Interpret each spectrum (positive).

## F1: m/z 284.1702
89.0597 100.00 = C4H9O2+, 117.0545 5.85 = C5H9O3+, 133.0858 74.51 = C6H13O3+, 151.0964 6.95 = C6H15O4+, 177.1118 11.58 = C8H17O4+, 195.1225 5.17 = C8H19O5+ (loss of C3H7NO2), 212.1180 4.60, 239.1489 91.16 = C10H23O6+ (loss of CH3NO), 267.1436 14.22 = C11H23O7+ (loss of NH3)
Identity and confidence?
Likely formula C11H22O7 ([M+NH4]+, ion C11H26NO7+). Eluted at 2.1 min.
Ranked candidates for C11H22O7 [M+NH4]+: O=COCCOCCOCCOCCOCCO (in silico) 21%; not listed 79%

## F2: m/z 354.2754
84.0807 6.79 = C5H10N+, 112.1119 18.53 = C7H14N+, 129.1384 6.52 = C7H17N2+, 163.1116 12.45 = C11H15O+, 190.1223 11.10 = C12H16NO+, 191.1065 27.47 = C12H15O2+, 223.0962 9.34, 244.1697 4.86 = C16H22NO+, 248.1643 9.23, 262.1801 12.14 = C16H24NO2+ (loss of C3H12N2O), 275.2111 5.06 = C17H27N2O+ (loss of C2H9NO2), 280.1547 7.18, 301.2270 4.76 = C19H29N2O+ (loss of 2 H2O + NH3), 318.2534 6.51 = C19H32N3O+ (loss of 2 H2O), 319.2377 13.64 = C19H31N2O2+ (loss of H2O + NH3), 336.2641 55.81 = C19H34N3O2+ (loss of H2O), 337.2465 5.35 = C19H33N2O3+ (loss of NH3), 354.2752 100.00 = precursor
What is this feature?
Tentative composition C19H36N3O3+. Eluted at 1.9 min.

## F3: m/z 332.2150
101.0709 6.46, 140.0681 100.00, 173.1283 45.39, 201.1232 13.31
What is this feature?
Unknown. Eluted at 2.1 min.

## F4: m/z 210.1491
117.0909 22.24 = C6H13O2+ (loss of C6H7N), 121.0647 100.00 = C8H9O+ (loss of C4H11NO), 151.0388 7.34, 165.0910 36.62 = C10H13O2+ (loss of C2H7N), 192.1016 15.06, 193.1436 7.45, 210.1486 30.15 = precursor
What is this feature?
Composition C12H20NO2+; not identified further. Eluted at 1.9 min.

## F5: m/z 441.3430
84.0809 25.61 = C5H10N+, 86.0967 3.98 = C5H12N+, 98.0964 13.40 = C6H12N+, 112.1119 48.24 = C7H14N+, 115.1229 10.50 = C6H15N2+, 129.1385 26.49 = C7H17N2+, 132.1503 6.93 = C6H18N3+, 186.1956 7.54 = C10H24N3+, 203.2228 11.38 = C10H27N4+, 224.1643 13.13 = C13H22NO2+, 250.1799 8.37 = C15H24NO2+, 278.1764 8.87, 312.2643 5.85 = C17H34N3O2+, 370.2697 6.56 = C19H36N3O4+ (loss of C4H9N), 381.3214 8.06 = C21H41N4O2+ (loss of C2H4O2), 423.3337 6.02 = C23H43N4O3+ (loss of H2O), 424.3151 7.04 = C23H42N3O4+ (loss of NH3), 441.3435 100.00 = precursor
What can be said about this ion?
Tentative composition C23H45N4O4+. Eluted at 2.1 min.

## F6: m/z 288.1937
86.0965 100.00 = C5H12N+, 118.0861 7.03 = C5H12NO2+, 120.0807 29.44 = C8H10N+, 129.1021 84.62 = C6H13N2O+, 132.1017 9.97 = C6H14NO2+, 143.1177 11.39 = C7H15N2O+, 157.0971 17.60 = C7H13N2O2+, 169.1334 4.80 = C9H17N2O+, 171.1126 15.39 = C8H15N2O2+, 175.1067 13.49 = C7H15N2O3+, 175.1196 4.47, 232.1406 5.95
Annotation?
Likely formula C13H25N3O4 ([M+H]+, ion C13H26N3O4+). Eluted at 2.1 min.

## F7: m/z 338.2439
165.0912 6.45 = C10H13O2+, 207.1011 11.00 = C12H15O3+, 264.1593 100.00 = C15H22NO3+ (loss of C3H10N2), 320.2327 5.07 = C18H30N3O2+ (loss of H2O), 321.2179 9.02 = C18H29N2O3+ (loss of NH3), 338.2436 84.86 = precursor
What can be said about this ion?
Tentative composition C18H32N3O3+. Eluted at 2.0 min.
Ranked candidates for C18H31N3O3 [M+H]+: COc1ccc(CCCC(=O)NCCCNCCCN)cc1OC (in silico) 13%; not listed 87%

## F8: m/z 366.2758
86.0965 4.03 = C5H12N+, 120.0806 8.41 = C8H10N+, 127.0865 3.74 = C6H11N2O+, 165.0910 11.88 = C10H13O2+, 207.1382 16.09 = C13H19O2+, 274.1798 10.70 = C17H24NO2+ (loss of C3H12N2O), 292.1907 60.84 = C17H26NO3+ (loss of C3H10N2), 330.2537 8.07 = C20H32N3O+ (loss of 2 H2O), 348.2648 16.59 = C20H34N3O2+ (loss of H2O), 349.2490 11.01 = C20H33N2O3+ (loss of NH3), 366.2751 100.00 = precursor
Annotation?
Likely formula C20H35N3O3 ([M+H]+, ion C20H36N3O3+). Eluted at 2.0 min.

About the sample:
Organism: Tunicata
Mass spectrometer: Q Exactive
Preparation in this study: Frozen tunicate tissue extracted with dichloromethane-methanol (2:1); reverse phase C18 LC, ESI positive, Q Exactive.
Sample: material: tunicate tissue; method: C18 reverse phase, ESI positive, Q Exactive; extract: dichloromethane-methanol (2:1)
Title: IIN OSU South African Tunicate samples curated
Repository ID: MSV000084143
